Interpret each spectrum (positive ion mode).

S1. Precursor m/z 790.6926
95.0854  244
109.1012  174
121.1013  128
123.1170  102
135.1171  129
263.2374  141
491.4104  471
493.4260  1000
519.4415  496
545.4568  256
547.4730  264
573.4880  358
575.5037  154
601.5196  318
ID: triacylglycerol; TG 46:3; C49H88O6; [M+NH4]+. RT = 26.2 min.
Peaks: m/z 601.5196 C39H69O4+ loss of C10H23NO2 | m/z 575.5037 C37H67O4+ | m/z 573.4880 C37H65O4+ | m/z 547.4730 C35H63O4+ | m/z 545.4568 C35H61O4+ | m/z 519.4415 C33H59O4+ | m/z 493.4260 C31H57O4+ | m/z 491.4104 C31H55O4+ | m/z 263.2374 C18H31O+ | m/z 135.1171 C10H15+ | m/z 123.1170 C9H15+ | m/z 121.1013 C9H13+ | m/z 109.1012 C8H13+ | m/z 95.0854 C7H11+

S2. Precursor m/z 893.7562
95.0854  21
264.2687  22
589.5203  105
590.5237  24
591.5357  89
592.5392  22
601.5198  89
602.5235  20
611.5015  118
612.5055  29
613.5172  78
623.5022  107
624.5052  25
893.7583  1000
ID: Ion C56H102NaO6+, likely [M+Na]+ of C56H102O6; structure open. Class: Glycerolipids. Confidence 0.96. RT = 28.1 min.
Peaks: m/z 893.7583 C56H102NaO6+ precursor | m/z 623.5022 C39H68NaO4+ | m/z 613.5172 C38H70NaO4+ | m/z 611.5015 C38H68NaO4+ | m/z 601.5198 C39H69O4+ | m/z 591.5357 C38H71O4+ | m/z 589.5203 C38H69O4+ | m/z 95.0854 C7H11+

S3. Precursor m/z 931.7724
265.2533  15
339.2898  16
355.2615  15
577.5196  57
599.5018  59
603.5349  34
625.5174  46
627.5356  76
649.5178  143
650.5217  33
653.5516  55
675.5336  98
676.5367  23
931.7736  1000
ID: Ion C59H104NaO6+, likely [M+Na]+ of C59H104O6; structure open. Class: Glycerolipids. Confidence 0.96. RT = 28.0 min.
Peaks: m/z 931.7736 C59H104NaO6+ precursor | m/z 675.5336 C43H72NaO4+ | m/z 653.5516 C43H73O4+ | m/z 355.2615 C22H36NaO2+ | m/z 339.2898 C21H39O3+ | m/z 265.2533 C18H33O+

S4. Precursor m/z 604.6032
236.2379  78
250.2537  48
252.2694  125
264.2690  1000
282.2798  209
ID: Cer 18:1;O2/22:0, C40H79NO3, [M+H-H2O]+; ceramide by its class-specific fragments. RT = 24.5 min.
Peaks: m/z 282.2798 C18H36NO+ | m/z 264.2690 C18H34N+ | m/z 252.2694 C17H34N+ | m/z 250.2537 C17H32N+ | m/z 236.2379 C16H30N+

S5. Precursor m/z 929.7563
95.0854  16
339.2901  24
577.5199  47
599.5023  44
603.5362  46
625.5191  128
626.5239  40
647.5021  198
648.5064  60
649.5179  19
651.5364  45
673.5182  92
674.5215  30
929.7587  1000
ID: Tentative composition C59H102NaO6+. RT = 27.6 min.
Peaks: m/z 929.7587 C59H102NaO6+ precursor | m/z 673.5182 C43H70NaO4+ | m/z 651.5364 C43H71O4+ | m/z 603.5362 C39H71O4+ | m/z 577.5199 C37H69O4+ | m/z 339.2901 C21H39O3+ | m/z 95.0854 C7H11+

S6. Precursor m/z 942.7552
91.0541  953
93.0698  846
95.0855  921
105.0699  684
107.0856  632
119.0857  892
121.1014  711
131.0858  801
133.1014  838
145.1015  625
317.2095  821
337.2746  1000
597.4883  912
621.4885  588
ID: triacylglycerol; TG 58:11; C61H96O6; [M+NH4]+. Sum composition; the individual chains are not resolved. RT = 26.2 min.
Peaks: m/z 621.4885 C41H65O4+ | m/z 597.4883 C39H65O4+ | m/z 337.2746 C21H37O3+ | m/z 145.1015 C11H13+ | m/z 133.1014 C10H13+ | m/z 131.0858 C10H11+ | m/z 121.1014 C9H13+ | m/z 119.0857 C9H11+ | m/z 107.0856 C8H11+ | m/z 105.0699 C8H9+ | m/z 95.0855 C7H11+ | m/z 93.0698 C7H9+ | m/z 91.0541 C7H7+

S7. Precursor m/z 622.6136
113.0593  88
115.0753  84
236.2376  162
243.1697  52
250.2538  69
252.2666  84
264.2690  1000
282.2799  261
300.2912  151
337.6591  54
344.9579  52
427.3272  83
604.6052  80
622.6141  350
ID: Lipid: Cer 18:1;O2/22:0 (C40H79NO3, [M+H]+). RT = 24.5 min.
Peaks: m/z 622.6141 C40H80NO3+ precursor | m/z 604.6052 C40H78NO2+ loss of H2O | m/z 300.2912 C18H38NO2+ | m/z 282.2799 C18H36NO+ | m/z 264.2690 C18H34N+ | m/z 250.2538 C17H32N+ | m/z 236.2376 C16H30N+ | m/z 115.0753 C6H11O2+ | m/z 113.0593 C6H9O2+

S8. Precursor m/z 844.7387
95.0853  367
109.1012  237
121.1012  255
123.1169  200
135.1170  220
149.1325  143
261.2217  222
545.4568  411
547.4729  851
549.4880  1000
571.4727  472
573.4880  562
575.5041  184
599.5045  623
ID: Lipid: TG 50:4 (C53H94O6, [M+NH4]+). RT = 26.9 min.
Peaks: m/z 599.5045 C39H67O4+ | m/z 575.5041 C37H67O4+ | m/z 573.4880 C37H65O4+ | m/z 571.4727 C37H63O4+ | m/z 549.4880 C35H65O4+ | m/z 547.4729 C35H63O4+ | m/z 545.4568 C35H61O4+ | m/z 261.2217 C18H29O+ | m/z 149.1325 C11H17+ | m/z 135.1170 C10H15+ | m/z 123.1169 C9H15+ | m/z 121.1012 C9H13+ | m/z 109.1012 C8H13+ | m/z 95.0853 C7H11+

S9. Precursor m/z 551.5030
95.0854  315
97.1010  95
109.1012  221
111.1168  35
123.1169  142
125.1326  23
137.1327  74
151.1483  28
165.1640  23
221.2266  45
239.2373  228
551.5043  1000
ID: Ion formula C35H67O4+; adduct and structure open. Class: Glycerolipids. Confidence 1.00. RT = 28.2 min.
Peaks: m/z 551.5043 C35H67O4+ precursor | m/z 239.2373 C16H31O+ | m/z 221.2266 C16H29+ | m/z 165.1640 C12H21+ | m/z 151.1483 C11H19+ | m/z 137.1327 C10H17+ | m/z 125.1326 C9H17+ | m/z 123.1169 C9H15+ | m/z 111.1168 C8H15+ | m/z 109.1012 C8H13+ | m/z 97.1010 C7H13+ | m/z 95.0854 C7H11+

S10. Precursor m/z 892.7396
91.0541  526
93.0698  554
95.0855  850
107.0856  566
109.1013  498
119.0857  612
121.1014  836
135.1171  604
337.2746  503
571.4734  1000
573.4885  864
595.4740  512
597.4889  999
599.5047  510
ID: triacylglycerol; TG 54:8; C57H94O6; [M+NH4]+. RT = 26.3 min.
Peaks: m/z 599.5047 C39H67O4+ | m/z 597.4889 C39H65O4+ | m/z 595.4740 C39H63O4+ | m/z 573.4885 C37H65O4+ | m/z 571.4734 C37H63O4+ | m/z 337.2746 C21H37O3+ | m/z 135.1171 C10H15+ | m/z 121.1014 C9H13+ | m/z 119.0857 C9H11+ | m/z 109.1013 C8H13+ | m/z 107.0856 C8H11+ | m/z 95.0855 C7H11+ | m/z 93.0698 C7H9+ | m/z 91.0541 C7H7+

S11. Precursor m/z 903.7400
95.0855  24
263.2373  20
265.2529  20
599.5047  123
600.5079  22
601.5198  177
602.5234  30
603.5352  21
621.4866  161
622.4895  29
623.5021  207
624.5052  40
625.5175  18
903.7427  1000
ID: Ion C57H100NaO6+, likely [M+Na]+ of C57H100O6; structure open. Class: Glycerolipids. Confidence 0.99. RT = 27.4 min.
Peaks: m/z 903.7427 C57H100NaO6+ precursor | m/z 601.5198 C39H69O4+ | m/z 599.5047 C39H67O4+ | m/z 265.2529 C18H33O+ | m/z 263.2373 C18H31O+ | m/z 95.0855 C7H11+

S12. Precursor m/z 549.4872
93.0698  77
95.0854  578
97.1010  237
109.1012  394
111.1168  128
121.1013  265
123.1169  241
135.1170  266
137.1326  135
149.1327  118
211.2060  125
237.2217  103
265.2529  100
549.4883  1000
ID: Ion formula C35H65O4+; adduct and structure open. Class: Glycerolipids. Confidence 0.99. RT = 27.7 min.
Peaks: m/z 549.4883 C35H65O4+ precursor | m/z 265.2529 C18H33O+ | m/z 237.2217 C16H29O+ | m/z 211.2060 C14H27O+ | m/z 149.1327 C11H17+ | m/z 137.1326 C10H17+ | m/z 135.1170 C10H15+ | m/z 123.1169 C9H15+ | m/z 121.1013 C9H13+ | m/z 111.1168 C8H15+ | m/z 109.1012 C8H13+ | m/z 97.1010 C7H13+ | m/z 95.0854 C7H11+ | m/z 93.0698 C7H9+

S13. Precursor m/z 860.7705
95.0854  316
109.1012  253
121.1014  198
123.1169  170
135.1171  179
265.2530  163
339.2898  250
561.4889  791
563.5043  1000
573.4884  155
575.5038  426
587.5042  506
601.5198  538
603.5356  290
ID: [M+NH4]+ of TG 51:3, C54H98O6 (rule-based lipid annotation). RT = 27.7 min.
Peaks: m/z 603.5356 C39H71O4+ | m/z 601.5198 C39H69O4+ | m/z 587.5042 C38H67O4+ | m/z 575.5038 C37H67O4+ | m/z 573.4884 C37H65O4+ | m/z 563.5043 C36H67O4+ | m/z 561.4889 C36H65O4+ | m/z 339.2898 C21H39O3+ | m/z 265.2530 C18H33O+ | m/z 135.1171 C10H15+ | m/z 123.1169 C9H15+ | m/z 121.1014 C9H13+ | m/z 109.1012 C8H13+ | m/z 95.0854 C7H11+

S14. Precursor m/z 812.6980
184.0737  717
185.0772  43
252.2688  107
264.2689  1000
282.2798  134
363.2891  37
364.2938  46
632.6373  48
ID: Fragments are those of a hexosylceramide. Mass fits HexCer 18:1;O2/24:0, C48H93NO8, as [M+H]+. RT = 24.5 min.
Peaks: m/z 632.6373 C42H82NO2+ loss of C6H12O6 | m/z 282.2798 C18H36NO+ | m/z 264.2689 C18H34N+ | m/z 252.2688 C17H34N+

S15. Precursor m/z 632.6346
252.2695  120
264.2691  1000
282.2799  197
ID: Level 3: Cer 18:1;O2/24:0 | C42H83NO3 | [M+H-H2O]+. RT = 25.4 min.
Peaks: m/z 282.2799 C18H36NO+ | m/z 264.2691 C18H34N+ | m/z 252.2695 C17H34N+

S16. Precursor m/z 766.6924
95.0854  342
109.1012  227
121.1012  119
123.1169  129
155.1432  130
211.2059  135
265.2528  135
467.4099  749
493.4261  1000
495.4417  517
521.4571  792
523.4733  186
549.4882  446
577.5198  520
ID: [M+NH4]+ of TG 44:1, C47H88O6 (rule-based lipid annotation). RT = 26.7 min.
Peaks: m/z 577.5198 C37H69O4+ loss of C10H23NO2 | m/z 549.4882 C35H65O4+ | m/z 523.4733 C33H63O4+ | m/z 521.4571 C33H61O4+ | m/z 495.4417 C31H59O4+ | m/z 493.4261 C31H57O4+ | m/z 467.4099 C29H55O4+ | m/z 265.2528 C18H33O+ | m/z 211.2059 C14H27O+ | m/z 155.1432 C10H19O+ | m/z 123.1169 C9H15+ | m/z 121.1012 C9H13+ | m/z 109.1012 C8H13+ | m/z 95.0854 C7H11+

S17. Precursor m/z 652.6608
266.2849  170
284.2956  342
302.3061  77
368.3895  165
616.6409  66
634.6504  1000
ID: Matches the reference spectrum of Cer 42:0;O2: C42H85NO3, ion [M+H]+. Class: ceramide. RT = 25.6 min.
Peaks: m/z 634.6504 C42H84NO2+ loss of H2O | m/z 616.6409 C42H82NO+ loss of 2 H2O | m/z 368.3895 C24H50NO+ | m/z 302.3061 C18H40NO2+ | m/z 284.2956 C18H38NO+ | m/z 266.2849 C18H36N+

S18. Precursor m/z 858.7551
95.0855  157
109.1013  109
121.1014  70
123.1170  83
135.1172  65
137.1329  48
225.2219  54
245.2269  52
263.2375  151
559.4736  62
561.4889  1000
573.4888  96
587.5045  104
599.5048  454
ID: Lipid: TG 51:4 (C54H96O6, [M+NH4]+). RT = 27.1 min.
Peaks: m/z 599.5048 C39H67O4+ | m/z 587.5045 C38H67O4+ | m/z 573.4888 C37H65O4+ | m/z 561.4889 C36H65O4+ | m/z 559.4736 C36H63O4+ | m/z 263.2375 C18H31O+ | m/z 245.2269 C18H29+ | m/z 225.2219 C15H29O+ | m/z 137.1329 C10H17+ | m/z 135.1172 C10H15+ | m/z 123.1170 C9H15+ | m/z 121.1014 C9H13+ | m/z 109.1013 C8H13+ | m/z 95.0855 C7H11+

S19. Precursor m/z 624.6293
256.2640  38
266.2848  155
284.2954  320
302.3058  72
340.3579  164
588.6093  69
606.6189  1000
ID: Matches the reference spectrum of Cer 40:0;O2: C40H81NO3, ion [M+H]+. (ceramide). RT = 24.9 min.
Peaks: m/z 606.6189 C40H80NO2+ loss of H2O | m/z 588.6093 C40H78NO+ loss of 2 H2O | m/z 340.3579 C22H46NO+ | m/z 302.3058 C18H40NO2+ | m/z 284.2954 C18H38NO+ | m/z 266.2848 C18H36N+ | m/z 256.2640 C16H34NO+

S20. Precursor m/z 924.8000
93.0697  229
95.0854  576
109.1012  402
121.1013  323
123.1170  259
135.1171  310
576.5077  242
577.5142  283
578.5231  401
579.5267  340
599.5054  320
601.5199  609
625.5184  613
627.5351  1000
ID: Lipid: TG 56:6 (C59H102O6, [M+NH4]+). RT = 27.4 min.
Peaks: m/z 627.5351 C41H71O4+ | m/z 625.5184 C41H69O4+ | m/z 601.5199 C39H69O4+ | m/z 599.5054 C39H67O4+ | m/z 135.1171 C10H15+ | m/z 123.1170 C9H15+ | m/z 121.1013 C9H13+ | m/z 109.1012 C8H13+ | m/z 95.0854 C7H11+ | m/z 93.0697 C7H9+

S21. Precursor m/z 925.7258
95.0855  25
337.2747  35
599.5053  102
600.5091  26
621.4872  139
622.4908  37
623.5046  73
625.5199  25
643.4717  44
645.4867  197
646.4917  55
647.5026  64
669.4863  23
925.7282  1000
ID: Ion C59H98NaO6+, likely [M+Na]+ of C59H98O6; structure open. Class: Glycerolipids. Confidence 0.95. RT = 26.8 min.
Peaks: m/z 925.7282 C59H98NaO6+ precursor | m/z 669.4863 C43H66NaO4+ | m/z 623.5046 C41H67O4+ | m/z 599.5053 C39H67O4+ | m/z 337.2747 C21H37O3+ | m/z 95.0855 C7H11+

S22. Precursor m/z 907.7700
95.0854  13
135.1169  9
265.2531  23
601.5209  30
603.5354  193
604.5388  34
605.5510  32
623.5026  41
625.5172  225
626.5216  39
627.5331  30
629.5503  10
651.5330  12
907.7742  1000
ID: Ion C57H104NaO6+, likely [M+Na]+ of C57H104O6; structure open. Confidence 0.98. RT = 28.3 min.
Peaks: m/z 907.7742 C57H104NaO6+ precursor | m/z 651.5330 C41H72NaO4+ | m/z 623.5026 C39H68NaO4+ | m/z 601.5209 C39H69O4+ | m/z 265.2531 C18H33O+ | m/z 95.0854 C7H11+

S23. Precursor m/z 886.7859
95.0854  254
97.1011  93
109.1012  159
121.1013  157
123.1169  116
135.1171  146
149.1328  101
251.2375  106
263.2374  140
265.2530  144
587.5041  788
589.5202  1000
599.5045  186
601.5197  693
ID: Level 3: TG 53:4 | C56H100O6 | [M+NH4]+. RT = 27.5 min.
Peaks: m/z 601.5197 C39H69O4+ | m/z 599.5045 C39H67O4+ | m/z 589.5202 C38H69O4+ | m/z 587.5041 C38H67O4+ | m/z 265.2530 C18H33O+ | m/z 263.2374 C18H31O+ | m/z 251.2375 C17H31O+ | m/z 149.1328 C11H17+ | m/z 135.1171 C10H15+ | m/z 123.1169 C9H15+ | m/z 121.1013 C9H13+ | m/z 109.1012 C8H13+ | m/z 97.1011 C7H13+ | m/z 95.0854 C7H11+

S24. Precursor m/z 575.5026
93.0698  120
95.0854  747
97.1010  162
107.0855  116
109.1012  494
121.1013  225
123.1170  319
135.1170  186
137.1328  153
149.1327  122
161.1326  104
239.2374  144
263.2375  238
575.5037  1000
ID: Ion C37H67O4+, likely [M+H-H2O]+ of C37H68O5; structure open. Class: Glycerolipids. Confidence 0.95. RT = 27.4 min.
Peaks: m/z 575.5037 C37H67O4+ precursor | m/z 263.2375 C18H31O+ | m/z 239.2374 C16H31O+ | m/z 161.1326 C12H17+ | m/z 149.1327 C11H17+ | m/z 137.1328 C10H17+ | m/z 135.1170 C10H15+ | m/z 123.1170 C9H15+ | m/z 121.1013 C9H13+ | m/z 109.1012 C8H13+ | m/z 107.0855 C8H11+ | m/z 97.1010 C7H13+ | m/z 95.0854 C7H11+ | m/z 93.0698 C7H9+

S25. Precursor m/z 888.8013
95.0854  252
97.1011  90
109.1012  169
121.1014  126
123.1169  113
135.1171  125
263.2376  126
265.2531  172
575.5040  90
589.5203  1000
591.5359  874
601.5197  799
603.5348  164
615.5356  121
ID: Lipid: TG 53:3 (C56H102O6, [M+NH4]+). RT = 28.1 min.
Peaks: m/z 615.5356 C40H71O4+ | m/z 603.5348 C39H71O4+ | m/z 601.5197 C39H69O4+ | m/z 591.5359 C38H71O4+ | m/z 589.5203 C38H69O4+ | m/z 575.5040 C37H67O4+ | m/z 265.2531 C18H33O+ | m/z 263.2376 C18H31O+ | m/z 135.1171 C10H15+ | m/z 123.1169 C9H15+ | m/z 121.1014 C9H13+ | m/z 109.1012 C8H13+ | m/z 97.1011 C7H13+ | m/z 95.0854 C7H11+

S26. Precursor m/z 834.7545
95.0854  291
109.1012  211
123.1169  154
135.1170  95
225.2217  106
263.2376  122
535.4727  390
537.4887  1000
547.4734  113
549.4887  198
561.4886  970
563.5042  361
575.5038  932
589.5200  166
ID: triacylglycerol; TG 49:2; C52H96O6; [M+NH4]+. RT = 27.5 min.
Peaks: m/z 589.5200 C38H69O4+ | m/z 575.5038 C37H67O4+ | m/z 563.5042 C36H67O4+ | m/z 561.4886 C36H65O4+ | m/z 549.4887 C35H65O4+ | m/z 547.4734 C35H63O4+ | m/z 537.4887 C34H65O4+ | m/z 535.4727 C34H63O4+ | m/z 263.2376 C18H31O+ | m/z 225.2217 C15H29O+ | m/z 135.1170 C10H15+ | m/z 123.1169 C9H15+ | m/z 109.1012 C8H13+ | m/z 95.0854 C7H11+

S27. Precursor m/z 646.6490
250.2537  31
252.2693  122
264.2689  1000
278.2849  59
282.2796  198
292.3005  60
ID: [M+H-H2O]+ of Cer 18:1;O2/25:0, C43H85NO3 (rule-based lipid annotation). RT = 25.8 min.
Peaks: m/z 292.3005 C20H38N+ | m/z 282.2796 C18H36NO+ | m/z 278.2849 C19H36N+ | m/z 264.2689 C18H34N+ | m/z 252.2693 C17H34N+

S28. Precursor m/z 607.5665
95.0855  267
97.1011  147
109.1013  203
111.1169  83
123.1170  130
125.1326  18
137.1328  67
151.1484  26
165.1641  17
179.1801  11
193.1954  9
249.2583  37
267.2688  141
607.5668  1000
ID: Ion formula C39H75O4+; adduct and structure open. Class: Glycerolipids. Confidence 1.00. RT = 25.1 min.
Peaks: m/z 607.5668 C39H75O4+ precursor | m/z 267.2688 C18H35O+ | m/z 249.2583 C18H33+ | m/z 179.1801 C13H23+ | m/z 165.1641 C12H21+ | m/z 151.1484 C11H19+ | m/z 137.1328 C10H17+ | m/z 125.1326 C9H17+ | m/z 123.1170 C9H15+ | m/z 111.1169 C8H15+ | m/z 109.1013 C8H13+ | m/z 97.1011 C7H13+ | m/z 95.0855 C7H11+

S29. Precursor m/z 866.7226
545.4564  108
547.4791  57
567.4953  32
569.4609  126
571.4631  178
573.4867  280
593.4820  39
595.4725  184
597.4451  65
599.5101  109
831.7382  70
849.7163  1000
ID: Lipid: TG 52:7 (C55H92O6, [M+NH4]+). RT = 26.1 min.
Peaks: m/z 595.4725 C39H63O4+ | m/z 573.4867 C37H65O4+ | m/z 545.4564 C35H61O4+

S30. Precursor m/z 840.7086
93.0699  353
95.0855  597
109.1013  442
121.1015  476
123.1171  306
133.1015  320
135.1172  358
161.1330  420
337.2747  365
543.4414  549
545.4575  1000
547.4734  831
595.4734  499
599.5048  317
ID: [M+NH4]+ of TG 50:6, C53H90O6 (rule-based lipid annotation). RT = 26.0 min.
Peaks: m/z 599.5048 C39H67O4+ | m/z 595.4734 C39H63O4+ | m/z 547.4734 C35H63O4+ | m/z 545.4575 C35H61O4+ | m/z 543.4414 C35H59O4+ | m/z 337.2747 C21H37O3+ | m/z 161.1330 C12H17+ | m/z 135.1172 C10H15+ | m/z 133.1015 C10H13+ | m/z 123.1171 C9H15+ | m/z 121.1015 C9H13+ | m/z 109.1013 C8H13+ | m/z 95.0855 C7H11+ | m/z 93.0699 C7H9+

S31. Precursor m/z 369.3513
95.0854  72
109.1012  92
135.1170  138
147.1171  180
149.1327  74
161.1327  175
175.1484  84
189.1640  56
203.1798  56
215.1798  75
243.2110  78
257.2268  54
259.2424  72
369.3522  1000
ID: Ion formula C27H45+; adduct and structure open. Class: Steroids and steroid derivatives. Confidence 1.00. RT = 27.9 min.
Peaks: m/z 369.3522 C27H45+ precursor | m/z 259.2424 C19H31+ loss of C8H14 | m/z 257.2268 C19H29+ loss of C8H16 | m/z 243.2110 C18H27+ loss of C9H18 | m/z 215.1798 C16H23+ loss of C11H22 | m/z 203.1798 C15H23+ loss of C12H22 | m/z 189.1640 C14H21+ loss of C13H24 | m/z 175.1484 C13H19+ loss of C14H26 | m/z 161.1327 C12H17+ | m/z 149.1327 C11H17+ | m/z 147.1171 C11H15+ | m/z 135.1170 C10H15+ | m/z 109.1012 C8H13+ | m/z 95.0854 C7H11+

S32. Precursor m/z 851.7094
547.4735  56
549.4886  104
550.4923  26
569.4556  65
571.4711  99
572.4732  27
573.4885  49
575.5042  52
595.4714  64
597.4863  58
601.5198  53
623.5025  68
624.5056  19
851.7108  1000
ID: Ion C53H96NaO6+, likely [M+Na]+ of C53H96O6; structure open. Class: Glycerolipids. Confidence 0.93. RT = 27.3 min.
Peaks: m/z 851.7108 C53H96NaO6+ precursor | m/z 623.5025 C39H68NaO4+ | m/z 595.4714 C37H64NaO4+ | m/z 575.5042 C37H67O4+ | m/z 573.4885 C37H65O4+ | m/z 549.4886 C35H65O4+ | m/z 547.4735 C35H63O4+

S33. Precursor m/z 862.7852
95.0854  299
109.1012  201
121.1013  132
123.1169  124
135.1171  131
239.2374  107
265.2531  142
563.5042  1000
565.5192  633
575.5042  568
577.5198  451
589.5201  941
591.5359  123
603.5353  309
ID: Level 3: TG 51:2 | C54H100O6 | [M+NH4]+. RT = 28.1 min.
Peaks: m/z 603.5353 C39H71O4+ | m/z 591.5359 C38H71O4+ | m/z 589.5201 C38H69O4+ | m/z 577.5198 C37H69O4+ | m/z 575.5042 C37H67O4+ | m/z 565.5192 C36H69O4+ | m/z 563.5042 C36H67O4+ | m/z 265.2531 C18H33O+ | m/z 239.2374 C16H31O+ | m/z 135.1171 C10H15+ | m/z 123.1169 C9H15+ | m/z 121.1013 C9H13+ | m/z 109.1012 C8H13+ | m/z 95.0854 C7H11+

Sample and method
Species: Homo sapiens
Acquired on: LTQ Velos ETD
Material: blood plasma
Method: LC-MS/MS lipidomics positive mode
Clinical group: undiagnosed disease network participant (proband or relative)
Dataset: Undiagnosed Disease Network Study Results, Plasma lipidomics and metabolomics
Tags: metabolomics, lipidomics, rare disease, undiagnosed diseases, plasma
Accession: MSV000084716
